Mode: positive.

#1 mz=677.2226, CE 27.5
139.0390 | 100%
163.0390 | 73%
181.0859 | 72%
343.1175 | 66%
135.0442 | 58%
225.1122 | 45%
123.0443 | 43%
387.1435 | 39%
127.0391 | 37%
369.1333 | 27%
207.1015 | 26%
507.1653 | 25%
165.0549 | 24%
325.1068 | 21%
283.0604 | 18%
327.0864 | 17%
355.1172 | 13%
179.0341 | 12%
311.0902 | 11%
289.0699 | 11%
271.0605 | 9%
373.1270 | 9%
Likely formula C36H36O13 ([M+H]+, ion C36H37O13+).
Annotated peaks: 123.0443 = C7H7O2+ | 127.0391 = C6H7O3+ | 135.0442 = C8H7O2+ | 139.0390 = C7H7O3+ | 163.0390 = C9H7O3+ | 165.0549 = C9H9O3+ | 179.0341 = C9H7O4+ | 181.0859 = C10H13O3+ | 207.1015 = C12H15O3+ | 225.1122 = C12H17O4+ | 271.0605 = C15H11O5+ | 283.0604 = C16H11O5+ | 325.1068 = C19H17O5+ | 327.0864 = C18H15O6+ | 343.1175 = C19H19O6+ | 369.1333 = C21H21O6+ | 387.1435 = C21H23O7+ | 507.1653 = C28H27O9+

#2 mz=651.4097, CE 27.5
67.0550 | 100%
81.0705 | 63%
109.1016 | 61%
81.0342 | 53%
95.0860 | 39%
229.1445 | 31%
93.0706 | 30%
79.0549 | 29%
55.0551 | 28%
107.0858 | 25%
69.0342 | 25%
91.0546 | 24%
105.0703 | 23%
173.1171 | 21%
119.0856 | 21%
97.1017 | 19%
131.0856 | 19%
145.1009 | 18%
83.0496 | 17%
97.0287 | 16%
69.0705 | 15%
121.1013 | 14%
Ion formula C36H59O10+; adduct and structure open.
Annotated peaks: 55.0551 = C4H7+ | 67.0550 = C5H7+ | 69.0342 = C4H5O+ | 69.0705 = C5H9+ | 79.0549 = C6H7+ | 81.0342 = C5H5O+ | 81.0705 = C6H9+ | 83.0496 = C5H7O+ | 91.0546 = C7H7+ | 93.0706 = C7H9+ | 95.0860 = C7H11+ | 97.0287 = C5H5O2+ | 97.1017 = C7H13+ | 105.0703 = C8H9+ | 107.0858 = C8H11+ | 109.1016 = C8H13+ | 119.0856 = C9H11+ | 121.1013 = C9H13+ | 131.0856 = C10H11+ | 145.1009 = C11H13+ | 173.1171 = C9H17O3+ | 229.1445 = C12H21O4+

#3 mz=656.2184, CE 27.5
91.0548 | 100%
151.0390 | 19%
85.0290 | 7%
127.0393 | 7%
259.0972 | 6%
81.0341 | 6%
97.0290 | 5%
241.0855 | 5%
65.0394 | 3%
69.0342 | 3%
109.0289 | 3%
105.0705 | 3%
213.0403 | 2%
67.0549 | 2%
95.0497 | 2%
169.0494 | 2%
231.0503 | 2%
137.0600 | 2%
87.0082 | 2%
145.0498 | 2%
Ion formula C29H38NO16+; adduct and structure open.
Annotated peaks: 81.0341 = C5H5O+ | 85.0290 = C4H5O2+ | 91.0548 = C7H7+ | 97.0290 = C5H5O2+ | 127.0393 = C6H7O3+ | 151.0390 = C8H7O3+ | 241.0855 = C15H13O3+ | 259.0972 = C15H15O4+

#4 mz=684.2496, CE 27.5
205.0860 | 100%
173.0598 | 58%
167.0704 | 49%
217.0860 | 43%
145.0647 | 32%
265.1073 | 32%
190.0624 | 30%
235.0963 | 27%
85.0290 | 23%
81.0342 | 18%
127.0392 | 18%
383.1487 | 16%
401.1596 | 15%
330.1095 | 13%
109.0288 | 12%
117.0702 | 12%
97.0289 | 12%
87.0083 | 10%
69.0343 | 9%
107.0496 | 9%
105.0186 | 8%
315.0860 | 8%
Likely formula C31H38O16 ([M+NH4]+, ion C31H42NO16+). Class: Lignan glycosides.
Candidates for C31H38O16 [M+NH4]+, with the chance of each: 21% COc1cc(C2OCC3C(c4cc(OC)c(OC5OC(COC(=O)CC(=O)O)C(O)C(O)C5O)c(OC)c4)OCC23)cc(OC)c1O (in silico) | 79% something else
Annotated peaks: 69.0343 = C4H5O+ | 81.0342 = C5H5O+ | 85.0290 = C4H5O2+ | 87.0083 = C3H3O3+ | 97.0289 = C5H5O2+ | 105.0186 = C3H5O4+ | 107.0496 = C7H7O+ | 109.0288 = C6H5O2+ | 117.0702 = C9H9+ | 127.0392 = C6H7O3+ | 145.0647 = C10H9O+ | 167.0704 = C9H11O3+ | 173.0598 = C11H9O2+ | 190.0624 = C11H10O3+• | 205.0860 = C12H13O3+ | 217.0860 = C13H13O3+ | 235.0963 = C13H15O4+ | 265.1073 = C14H17O5+ | 315.0860 = C17H15O6+ | 330.1095 = C18H18O6+• | 383.1487 = C22H23O6+ | 401.1596 = C22H25O7+

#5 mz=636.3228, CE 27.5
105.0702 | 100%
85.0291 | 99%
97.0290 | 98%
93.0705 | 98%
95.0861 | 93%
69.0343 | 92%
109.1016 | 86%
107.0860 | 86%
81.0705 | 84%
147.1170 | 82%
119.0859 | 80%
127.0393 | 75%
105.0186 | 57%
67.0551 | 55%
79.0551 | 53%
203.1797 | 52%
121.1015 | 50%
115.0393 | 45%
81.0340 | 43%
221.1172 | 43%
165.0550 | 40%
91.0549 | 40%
Likely formula C29H46O14 ([M+NH4]+, ion C29H50NO14+). Class: Prenol lipids.
Annotated peaks: 67.0551 = C5H7+ | 69.0343 = C4H5O+ | 79.0551 = C6H7+ | 81.0340 = C5H5O+ | 81.0705 = C6H9+ | 85.0291 = C4H5O2+ | 91.0549 = C7H7+ | 93.0705 = C7H9+ | 95.0861 = C7H11+ | 97.0290 = C5H5O2+ | 105.0186 = C3H5O4+ | 105.0702 = C8H9+ | 107.0860 = C8H11+ | 109.1016 = C8H13+ | 115.0393 = C5H7O3+ | 119.0859 = C9H11+ | 121.1015 = C9H13+ | 127.0393 = C6H7O3+ | 147.1170 = C11H15+ | 165.0550 = C9H9O3+ | 203.1797 = C15H23+ | 221.1172 = C13H17O3+

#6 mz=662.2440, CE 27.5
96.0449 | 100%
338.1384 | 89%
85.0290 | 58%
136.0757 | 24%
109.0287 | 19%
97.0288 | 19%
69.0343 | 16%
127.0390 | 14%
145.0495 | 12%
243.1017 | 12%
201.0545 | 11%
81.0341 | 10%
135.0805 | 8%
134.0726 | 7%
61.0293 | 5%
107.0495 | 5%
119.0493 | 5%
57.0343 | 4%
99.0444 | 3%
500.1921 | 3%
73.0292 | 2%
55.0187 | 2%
Ion formula C32H40NO14+; adduct and structure open.
Annotated peaks: 57.0343 = C3H5O+ | 61.0293 = C2H5O2+ | 69.0343 = C4H5O+ | 81.0341 = C5H5O+ | 85.0290 = C4H5O2+ | 96.0449 = C5H6NO+ | 97.0288 = C5H5O2+ | 107.0495 = C7H7O+ | 109.0287 = C6H5O2+ | 119.0493 = C8H7O+ | 127.0390 = C6H7O3+ | 135.0805 = C9H11O+ | 136.0757 = C8H10NO+ | 145.0495 = C6H9O4+ | 201.0545 = C12H9O3+ | 243.1017 = C15H15O3+ | 338.1384 = C20H20NO4+

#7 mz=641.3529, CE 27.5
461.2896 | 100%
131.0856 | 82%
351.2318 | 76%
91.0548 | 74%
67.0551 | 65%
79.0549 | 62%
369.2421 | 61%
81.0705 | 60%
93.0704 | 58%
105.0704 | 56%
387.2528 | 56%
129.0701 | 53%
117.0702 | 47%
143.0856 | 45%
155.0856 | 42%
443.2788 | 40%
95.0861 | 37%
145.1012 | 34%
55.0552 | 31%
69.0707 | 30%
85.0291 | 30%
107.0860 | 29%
Ion formula C33H53O12+; adduct and structure open.
Annotated peaks: 55.0552 = C4H7+ | 67.0551 = C5H7+ | 69.0707 = C5H9+ | 79.0549 = C6H7+ | 81.0705 = C6H9+ | 85.0291 = C4H5O2+ | 91.0548 = C7H7+ | 93.0704 = C7H9+ | 95.0861 = C7H11+ | 105.0704 = C8H9+ | 107.0860 = C8H11+ | 117.0702 = C9H9+ | 129.0701 = C10H9+ | 131.0856 = C10H11+ | 143.0856 = C11H11+ | 145.1012 = C11H13+ | 155.0856 = C12H11+ | 351.2318 = C24H31O2+ | 369.2421 = C24H33O3+ | 387.2528 = C24H35O4+ | 443.2788 = C27H39O5+ | 461.2896 = C27H41O6+

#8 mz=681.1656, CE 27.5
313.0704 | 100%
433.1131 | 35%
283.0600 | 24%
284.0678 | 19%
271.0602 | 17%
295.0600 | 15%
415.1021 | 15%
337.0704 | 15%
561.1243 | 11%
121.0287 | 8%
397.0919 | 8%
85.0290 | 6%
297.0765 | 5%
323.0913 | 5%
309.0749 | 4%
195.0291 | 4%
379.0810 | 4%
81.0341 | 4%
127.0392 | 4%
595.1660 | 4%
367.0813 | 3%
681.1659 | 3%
Likely formula C30H32O18 ([M+H]+, ion C30H33O18+). Class: Flavonoids.
Candidates for C30H32O18 [M+H]+, with the chance of each: 9% O=C(O)CC(=O)OCC1OC(OC2C(c3c(O)cc(O)c4c(=O)cc(-c5ccc(O)cc5)oc34)OC(CO)C(O)C2O)C(O)C(O)C1O (in silico) | 6% O=C(O)CC(=O)OCC1OC(c2c(O)cc(O)c3c(=O)cc(-c4ccc(O)cc4)oc23)C(OC2OC(CO)C(O)C(O)C2O)C(O)C1O | 85% something else
Annotated peaks: 85.0290 = C4H5O2+ | 121.0287 = C7H5O2+ | 195.0291 = C9H7O5+ | 271.0602 = C15H11O5+ | 283.0600 = C16H11O5+ | 284.0678 = C16H12O5+• | 295.0600 = C17H11O5+ | 297.0765 = C17H13O5+ | 313.0704 = C17H13O6+ | 323.0913 = C19H15O5+ | 337.0704 = C19H13O6+ | 397.0919 = C21H17O8+ | 415.1021 = C21H19O9+ | 433.1131 = C21H21O10+ | 561.1243 = C26H25O14+ | 681.1659 = precursor

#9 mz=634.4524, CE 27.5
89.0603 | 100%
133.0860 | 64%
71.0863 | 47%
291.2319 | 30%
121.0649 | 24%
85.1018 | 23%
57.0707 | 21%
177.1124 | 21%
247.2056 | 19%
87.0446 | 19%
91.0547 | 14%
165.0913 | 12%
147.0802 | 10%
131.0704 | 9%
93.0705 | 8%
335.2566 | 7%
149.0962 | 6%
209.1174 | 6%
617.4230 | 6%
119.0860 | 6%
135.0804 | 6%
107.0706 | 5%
Neutral formula C33H60O10 ([M+NH4]+); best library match Nonoxynol-9, SMILES CCCCCCCCCc1ccc(OCCOCCOCCOCCOCCOCCOCCOCCOCCO)cc1. Class: Benzenoids > Phenol ethers.
Annotated peaks: 57.0707 = C4H9+ | 71.0863 = C5H11+ | 85.1018 = C6H13+ | 87.0446 = C4H7O2+ | 89.0603 = C4H9O2+ | 91.0547 = C7H7+ benzyl/tropylium | 93.0705 = C7H9+ | 107.0706 = C4H11O3+ | 119.0860 = C9H11+ | 121.0649 = C8H9O+ | 131.0704 = C6H11O3+ | 133.0860 = C6H13O3+ | 135.0804 = C9H11O+ | 147.0802 = C10H11O+ | 149.0962 = C10H13O+ | 165.0913 = C10H13O2+ | 177.1124 = C8H17O4+ | 209.1174 = C12H17O3+ | 247.2056 = C17H27O+ | 291.2319 = C19H31O2+

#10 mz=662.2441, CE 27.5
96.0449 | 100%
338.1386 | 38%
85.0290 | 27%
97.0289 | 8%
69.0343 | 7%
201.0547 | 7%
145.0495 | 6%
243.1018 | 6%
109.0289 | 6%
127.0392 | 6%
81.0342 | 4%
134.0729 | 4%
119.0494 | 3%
Ion formula C32H40NO14+; adduct and structure open.
Annotated peaks: 69.0343 = C4H5O+ | 85.0290 = C4H5O2+ | 96.0449 = C5H6NO+ | 97.0289 = C5H5O2+ | 109.0289 = C6H5O2+ | 127.0392 = C6H7O3+ | 145.0495 = C6H9O4+ | 201.0547 = C12H9O3+ | 243.1018 = C15H15O3+ | 338.1386 = C20H20NO4+

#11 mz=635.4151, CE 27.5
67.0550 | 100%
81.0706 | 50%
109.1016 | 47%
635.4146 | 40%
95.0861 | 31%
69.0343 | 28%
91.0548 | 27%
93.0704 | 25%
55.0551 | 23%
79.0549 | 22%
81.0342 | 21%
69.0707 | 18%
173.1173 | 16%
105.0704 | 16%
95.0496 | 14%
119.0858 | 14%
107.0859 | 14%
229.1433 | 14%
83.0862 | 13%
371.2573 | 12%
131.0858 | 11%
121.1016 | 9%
Ion formula C36H59O9+; adduct and structure open.
Annotated peaks: 55.0551 = C4H7+ | 67.0550 = C5H7+ | 69.0343 = C4H5O+ | 69.0707 = C5H9+ | 79.0549 = C6H7+ | 81.0342 = C5H5O+ | 81.0706 = C6H9+ | 83.0862 = C6H11+ | 91.0548 = C7H7+ | 93.0704 = C7H9+ | 95.0496 = C6H7O+ | 95.0861 = C7H11+ | 105.0704 = C8H9+ | 107.0859 = C8H11+ | 109.1016 = C8H13+ | 119.0858 = C9H11+ | 121.1016 = C9H13+ | 131.0858 = C10H11+ | 173.1173 = C9H17O3+ | 229.1433 = C12H21O4+ | 635.4146 = precursor

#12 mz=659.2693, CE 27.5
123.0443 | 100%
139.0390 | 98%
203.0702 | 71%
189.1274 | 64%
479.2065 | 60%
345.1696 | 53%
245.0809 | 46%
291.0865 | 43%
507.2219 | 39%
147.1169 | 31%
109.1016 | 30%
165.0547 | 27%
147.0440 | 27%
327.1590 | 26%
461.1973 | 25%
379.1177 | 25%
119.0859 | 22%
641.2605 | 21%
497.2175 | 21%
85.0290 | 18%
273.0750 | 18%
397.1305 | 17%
Likely formula C34H42O13 ([M+H]+, ion C34H43O13+).
Annotated peaks: 85.0290 = C4H5O2+ | 109.1016 = C8H13+ | 119.0859 = C9H11+ | 123.0443 = C7H7O2+ | 139.0390 = C7H7O3+ | 147.0440 = C9H7O2+ | 147.1169 = C11H15+ | 165.0547 = C9H9O3+ | 189.1274 = C13H17O+ | 203.0702 = C12H11O3+ | 245.0809 = C14H13O4+ | 291.0865 = C15H15O6+ | 327.1590 = C20H23O4+ | 345.1696 = C20H25O5+ | 379.1177 = C22H19O6+ | 461.1973 = C28H29O6+ | 479.2065 = C28H31O7+ | 497.2175 = C28H33O8+ | 641.2605 = C34H41O12+ (loss of H2O)

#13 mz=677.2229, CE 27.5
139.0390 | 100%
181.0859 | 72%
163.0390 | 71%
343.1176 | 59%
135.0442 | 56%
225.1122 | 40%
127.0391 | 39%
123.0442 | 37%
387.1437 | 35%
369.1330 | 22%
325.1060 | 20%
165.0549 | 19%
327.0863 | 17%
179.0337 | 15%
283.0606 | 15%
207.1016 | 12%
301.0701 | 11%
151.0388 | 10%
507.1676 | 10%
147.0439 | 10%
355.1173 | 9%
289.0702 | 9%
Likely formula C36H36O13 ([M+H]+, ion C36H37O13+).
Annotated peaks: 123.0442 = C7H7O2+ | 127.0391 = C6H7O3+ | 135.0442 = C8H7O2+ | 139.0390 = C7H7O3+ | 147.0439 = C9H7O2+ | 151.0388 = C8H7O3+ | 163.0390 = C9H7O3+ | 165.0549 = C9H9O3+ | 179.0337 = C9H7O4+ | 181.0859 = C10H13O3+ | 207.1016 = C12H15O3+ | 225.1122 = C12H17O4+ | 283.0606 = C16H11O5+ | 327.0863 = C18H15O6+ | 343.1176 = C19H19O6+ | 355.1173 = C20H19O6+ | 369.1330 = C21H21O6+ | 387.1437 = C21H23O7+

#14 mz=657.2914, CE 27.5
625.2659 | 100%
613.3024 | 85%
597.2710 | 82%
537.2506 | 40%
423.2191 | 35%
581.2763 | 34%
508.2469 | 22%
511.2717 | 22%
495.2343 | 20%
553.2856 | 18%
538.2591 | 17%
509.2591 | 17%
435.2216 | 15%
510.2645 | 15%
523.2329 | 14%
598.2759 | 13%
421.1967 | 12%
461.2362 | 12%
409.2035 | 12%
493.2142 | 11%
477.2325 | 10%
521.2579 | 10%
Likely formula C36H40N4O8 ([M+H]+, ion C36H41N4O8+). Class: Tetrapyrroles and derivatives.
Annotated peaks: 409.2035 = C26H25N4O+ | 423.2191 = C27H27N4O+ | 461.2362 = C32H31NO2+• | 477.2325 = C35H29N2+ | 493.2142 = C31H29N2O4+ | 510.2645 = C33H36NO4+ | 511.2717 = C31H35N4O3+ | 521.2579 = C34H35NO4+• | 523.2329 = C30H35O8+ | 538.2591 = C34H36NO5+ | 581.2763 = C34H37N4O5+ (loss of C2H4O3) | 597.2710 = C34H37N4O6+ (loss of C2H4O2) | 613.3024 = C35H41N4O6+ (loss of CO2) | 625.2659 = C35H37N4O7+ (loss of CH4O)

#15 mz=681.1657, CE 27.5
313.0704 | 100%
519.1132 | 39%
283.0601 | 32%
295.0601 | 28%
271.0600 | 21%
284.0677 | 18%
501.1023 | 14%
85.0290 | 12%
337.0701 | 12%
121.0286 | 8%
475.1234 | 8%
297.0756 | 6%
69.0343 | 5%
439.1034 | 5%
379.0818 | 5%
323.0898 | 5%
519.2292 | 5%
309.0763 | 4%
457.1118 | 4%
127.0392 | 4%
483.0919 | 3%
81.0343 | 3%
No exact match. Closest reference: Vitexin 2''-O-beta-D-glucoside, O=c1cc(-c2ccc(O)cc2)oc2c(C3OC(CO)C(O)C(O)C3OC3OC(CO)C(O)C(O)C3O)c(O)cc(O)c12 ([M+H]+ 595.1657), shifted by +86.0004 (+C3H2O3). Ion C30H33O18+, neutral C30H32O18. The scaffold is a hypothesis.
Annotated peaks: 69.0343 = C4H5O+ | 81.0343 = C5H5O+ | 85.0290 = C4H5O2+ | 121.0286 = C7H5O2+ | 127.0392 = C6H7O3+ | 271.0600 = C15H11O5+ | 283.0601 = C16H11O5+ | 284.0677 = C16H12O5+• | 295.0601 = C17H11O5+ | 297.0756 = C17H13O5+ | 309.0763 = C18H13O5+ | 313.0704 = C17H13O6+ | 379.0818 = C21H15O7+ | 483.0919 = C24H19O11+ | 501.1023 = C24H21O12+ | 519.1132 = C24H23O13+

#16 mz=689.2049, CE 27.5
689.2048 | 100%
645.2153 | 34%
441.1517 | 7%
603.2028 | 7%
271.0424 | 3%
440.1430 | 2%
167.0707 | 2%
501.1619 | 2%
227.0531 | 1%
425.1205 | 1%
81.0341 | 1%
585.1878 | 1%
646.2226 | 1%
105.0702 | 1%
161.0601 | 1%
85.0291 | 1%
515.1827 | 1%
Likely formula C31H38O16 ([M+Na]+, ion C31H38NaO16+).
Annotated peaks: 167.0707 = C9H11O3+ | 227.0531 = C8H12NaO6+ | 271.0424 = C9H12NaO8+ | 441.1517 = C22H26NaO8+ | 501.1619 = C22H29O13+ | 645.2153 = C30H38NaO14+ (loss of CO2) | 689.2048 = precursor

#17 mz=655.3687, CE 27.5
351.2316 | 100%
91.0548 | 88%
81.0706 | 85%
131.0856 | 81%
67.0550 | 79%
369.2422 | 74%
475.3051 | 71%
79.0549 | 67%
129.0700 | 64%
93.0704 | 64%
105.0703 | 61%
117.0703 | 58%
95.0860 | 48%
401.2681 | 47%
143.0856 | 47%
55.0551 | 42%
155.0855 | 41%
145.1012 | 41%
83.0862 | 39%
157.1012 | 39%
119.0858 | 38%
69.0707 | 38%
Ion formula C34H55O12+; adduct and structure open.
Annotated peaks: 55.0551 = C4H7+ | 67.0550 = C5H7+ | 69.0707 = C5H9+ | 79.0549 = C6H7+ | 81.0706 = C6H9+ | 83.0862 = C6H11+ | 91.0548 = C7H7+ | 93.0704 = C7H9+ | 95.0860 = C7H11+ | 105.0703 = C8H9+ | 117.0703 = C9H9+ | 119.0858 = C9H11+ | 129.0700 = C10H9+ | 131.0856 = C10H11+ | 143.0856 = C11H11+ | 145.1012 = C11H13+ | 155.0855 = C12H11+ | 157.1012 = C12H13+ | 351.2316 = C24H31O2+ | 369.2422 = C24H33O3+ | 475.3051 = C28H43O6+

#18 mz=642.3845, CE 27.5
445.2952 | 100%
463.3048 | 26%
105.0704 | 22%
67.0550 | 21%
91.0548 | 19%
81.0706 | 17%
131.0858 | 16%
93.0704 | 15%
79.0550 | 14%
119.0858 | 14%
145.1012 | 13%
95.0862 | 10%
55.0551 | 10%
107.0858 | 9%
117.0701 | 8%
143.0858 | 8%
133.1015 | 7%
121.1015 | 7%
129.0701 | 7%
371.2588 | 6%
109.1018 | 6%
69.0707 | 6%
Likely formula C33H52O11 ([M+NH4]+, ion C33H56NO11+).
Annotated peaks: 55.0551 = C4H7+ | 67.0550 = C5H7+ | 69.0707 = C5H9+ | 79.0550 = C6H7+ | 81.0706 = C6H9+ | 91.0548 = C7H7+ | 93.0704 = C7H9+ | 95.0862 = C7H11+ | 105.0704 = C8H9+ | 107.0858 = C8H11+ | 109.1018 = C8H13+ | 117.0701 = C9H9+ | 119.0858 = C9H11+ | 121.1015 = C9H13+ | 129.0701 = C10H9+ | 131.0858 = C10H11+ | 133.1015 = C10H13+ | 143.0858 = C11H11+ | 145.1012 = C11H13+ | 371.2588 = C24H35O3+ | 445.2952 = C27H41O5+

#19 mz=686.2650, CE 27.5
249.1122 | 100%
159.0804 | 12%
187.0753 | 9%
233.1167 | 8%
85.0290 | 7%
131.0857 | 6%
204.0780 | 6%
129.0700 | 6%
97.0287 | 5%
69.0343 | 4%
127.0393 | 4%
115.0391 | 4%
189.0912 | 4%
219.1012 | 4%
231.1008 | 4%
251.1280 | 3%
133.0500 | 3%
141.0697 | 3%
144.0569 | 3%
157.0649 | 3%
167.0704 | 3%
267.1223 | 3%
Likely formula C31H40O16 ([M+NH4]+, ion C31H44NO16+).
Candidates for C31H40O16 [M+NH4]+, with the chance of each: 7% COc1cc(C2c3c(cc(OC)c(O)c3OC)CC(CO)C2COC2OC(COC(=O)CC(=O)O)C(O)C(O)C2O)cc(OC)c1O (in silico) | 3% COc1cc(C2c3c(cc(OC)c(O)c3OC)CC(COC3OC(COC(=O)CC(=O)O)C(O)C(O)C3O)C2CO)cc(OC)c1O (in silico) | 90% something else
Annotated peaks: 69.0343 = C4H5O+ | 85.0290 = C4H5O2+ | 97.0287 = C5H5O2+ | 115.0391 = C5H7O3+ | 127.0393 = C6H7O3+ | 129.0700 = C10H9+ | 131.0857 = C10H11+ | 159.0804 = C11H11O+ | 187.0753 = C12H11O2+ | 189.0912 = C12H13O2+ | 249.1122 = C14H17O4+

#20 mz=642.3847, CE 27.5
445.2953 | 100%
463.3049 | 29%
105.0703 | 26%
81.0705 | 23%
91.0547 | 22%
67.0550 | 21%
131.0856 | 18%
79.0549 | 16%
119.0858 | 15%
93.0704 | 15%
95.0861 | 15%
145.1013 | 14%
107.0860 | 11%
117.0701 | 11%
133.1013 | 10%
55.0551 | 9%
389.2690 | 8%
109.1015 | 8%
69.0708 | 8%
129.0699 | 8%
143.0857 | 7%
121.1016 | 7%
Likely formula C33H52O11 ([M+NH4]+, ion C33H56NO11+).
Annotated peaks: 55.0551 = C4H7+ | 67.0550 = C5H7+ | 69.0708 = C5H9+ | 79.0549 = C6H7+ | 81.0705 = C6H9+ | 91.0547 = C7H7+ | 93.0704 = C7H9+ | 95.0861 = C7H11+ | 105.0703 = C8H9+ | 107.0860 = C8H11+ | 109.1015 = C8H13+ | 117.0701 = C9H9+ | 119.0858 = C9H11+ | 121.1016 = C9H13+ | 129.0699 = C10H9+ | 131.0856 = C10H11+ | 133.1013 = C10H13+ | 143.0857 = C11H11+ | 145.1013 = C11H13+ | 389.2690 = C24H37O4+ | 445.2953 = C27H41O5+

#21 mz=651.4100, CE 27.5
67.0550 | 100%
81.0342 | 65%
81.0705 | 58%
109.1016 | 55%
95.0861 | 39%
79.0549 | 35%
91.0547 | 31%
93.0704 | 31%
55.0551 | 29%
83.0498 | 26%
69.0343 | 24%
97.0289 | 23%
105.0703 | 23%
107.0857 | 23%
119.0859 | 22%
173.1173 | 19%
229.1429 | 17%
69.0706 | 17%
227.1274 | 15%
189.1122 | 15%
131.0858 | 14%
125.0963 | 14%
Ion formula C36H59O10+; adduct and structure open.
Annotated peaks: 55.0551 = C4H7+ | 67.0550 = C5H7+ | 69.0343 = C4H5O+ | 69.0706 = C5H9+ | 79.0549 = C6H7+ | 81.0342 = C5H5O+ | 81.0705 = C6H9+ | 83.0498 = C5H7O+ | 91.0547 = C7H7+ | 93.0704 = C7H9+ | 95.0861 = C7H11+ | 97.0289 = C5H5O2+ | 105.0703 = C8H9+ | 107.0857 = C8H11+ | 109.1016 = C8H13+ | 119.0859 = C9H11+ | 125.0963 = C8H13O+ | 131.0858 = C10H11+ | 173.1173 = C9H17O3+ | 189.1122 = C9H17O4+ | 227.1274 = C12H19O4+ | 229.1429 = C12H21O4+

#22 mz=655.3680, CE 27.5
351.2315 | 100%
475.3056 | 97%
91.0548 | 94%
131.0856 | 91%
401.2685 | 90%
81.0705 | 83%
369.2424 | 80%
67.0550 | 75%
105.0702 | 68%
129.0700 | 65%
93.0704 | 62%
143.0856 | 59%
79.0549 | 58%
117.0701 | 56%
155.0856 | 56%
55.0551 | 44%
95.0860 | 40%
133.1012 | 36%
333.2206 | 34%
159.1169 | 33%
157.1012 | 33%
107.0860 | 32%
Ion formula C34H55O12+; adduct and structure open.
Annotated peaks: 55.0551 = C4H7+ | 67.0550 = C5H7+ | 79.0549 = C6H7+ | 81.0705 = C6H9+ | 91.0548 = C7H7+ | 93.0704 = C7H9+ | 95.0860 = C7H11+ | 105.0702 = C8H9+ | 107.0860 = C8H11+ | 117.0701 = C9H9+ | 129.0700 = C10H9+ | 131.0856 = C10H11+ | 133.1012 = C10H13+ | 143.0856 = C11H11+ | 155.0856 = C12H11+ | 157.1012 = C12H13+ | 159.1169 = C12H15+ | 351.2315 = C24H31O2+ | 369.2424 = C24H33O3+ | 401.2685 = C25H37O4+ | 475.3056 = C28H43O6+

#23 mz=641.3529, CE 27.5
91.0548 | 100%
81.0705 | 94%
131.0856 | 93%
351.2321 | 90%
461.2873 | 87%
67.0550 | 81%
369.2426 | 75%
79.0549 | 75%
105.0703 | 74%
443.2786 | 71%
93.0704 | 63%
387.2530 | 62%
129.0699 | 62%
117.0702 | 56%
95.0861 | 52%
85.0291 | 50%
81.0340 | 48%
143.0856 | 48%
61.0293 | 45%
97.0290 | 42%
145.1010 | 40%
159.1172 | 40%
Ion formula C33H53O12+; adduct and structure open.
Annotated peaks: 61.0293 = C2H5O2+ | 67.0550 = C5H7+ | 79.0549 = C6H7+ | 81.0340 = C5H5O+ | 81.0705 = C6H9+ | 85.0291 = C4H5O2+ | 91.0548 = C7H7+ | 93.0704 = C7H9+ | 95.0861 = C7H11+ | 97.0290 = C5H5O2+ | 105.0703 = C8H9+ | 117.0702 = C9H9+ | 129.0699 = C10H9+ | 131.0856 = C10H11+ | 143.0856 = C11H11+ | 145.1010 = C11H13+ | 159.1172 = C12H15+ | 351.2321 = C24H31O2+ | 369.2426 = C24H33O3+ | 387.2530 = C24H35O4+

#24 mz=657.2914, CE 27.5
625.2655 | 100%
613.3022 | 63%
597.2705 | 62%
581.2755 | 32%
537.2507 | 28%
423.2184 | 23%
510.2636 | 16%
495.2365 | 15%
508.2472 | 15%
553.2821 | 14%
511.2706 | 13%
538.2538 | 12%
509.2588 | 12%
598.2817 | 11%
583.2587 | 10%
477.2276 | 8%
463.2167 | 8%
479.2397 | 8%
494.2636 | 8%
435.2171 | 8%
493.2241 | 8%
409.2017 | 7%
Likely formula C36H40N4O8 ([M+H]+, ion C36H41N4O8+). Class: Tetrapyrroles and derivatives.
Annotated peaks: 409.2017 = C25H29O5+ | 435.2171 = C27H31O5+ | 463.2167 = C34H27N2+ | 477.2276 = C29H33O6+ | 479.2397 = C24H35N2O8+ | 495.2365 = C27H33N3O6+• | 581.2755 = C34H37N4O5+ (loss of C2H4O3) | 583.2587 = C35H37NO7+• | 597.2705 = C34H37N4O6+ (loss of C2H4O2) | 613.3022 = C35H41N4O6+ (loss of CO2) | 625.2655 = C35H37N4O7+ (loss of CH4O)

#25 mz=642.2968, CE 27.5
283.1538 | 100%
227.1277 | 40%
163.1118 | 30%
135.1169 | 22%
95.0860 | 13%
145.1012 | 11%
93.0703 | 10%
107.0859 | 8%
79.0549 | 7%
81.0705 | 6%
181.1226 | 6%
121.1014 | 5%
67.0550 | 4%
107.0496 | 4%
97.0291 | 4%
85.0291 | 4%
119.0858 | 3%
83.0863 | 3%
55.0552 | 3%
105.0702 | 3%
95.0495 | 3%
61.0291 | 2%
Likely formula C27H44O16 ([M+NH4]+, ion C27H48NO16+).
Annotated peaks: 67.0550 = C5H7+ | 79.0549 = C6H7+ | 81.0705 = C6H9+ | 93.0703 = C7H9+ | 95.0860 = C7H11+ | 107.0496 = C7H7O+ | 107.0859 = C8H11+ | 121.1014 = C9H13+ | 135.1169 = C10H15+ | 145.1012 = C11H13+ | 163.1118 = C11H15O+ | 181.1226 = C11H17O2+ | 227.1277 = C12H19O4+ | 283.1538 = C15H23O5+

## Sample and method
Source given for the study: Artocarpus heterophyllus
MS platform: Q Exactive
Project: Reference metabolome of Artocarpus heterophyllus, several tissues, redundant spectra removed
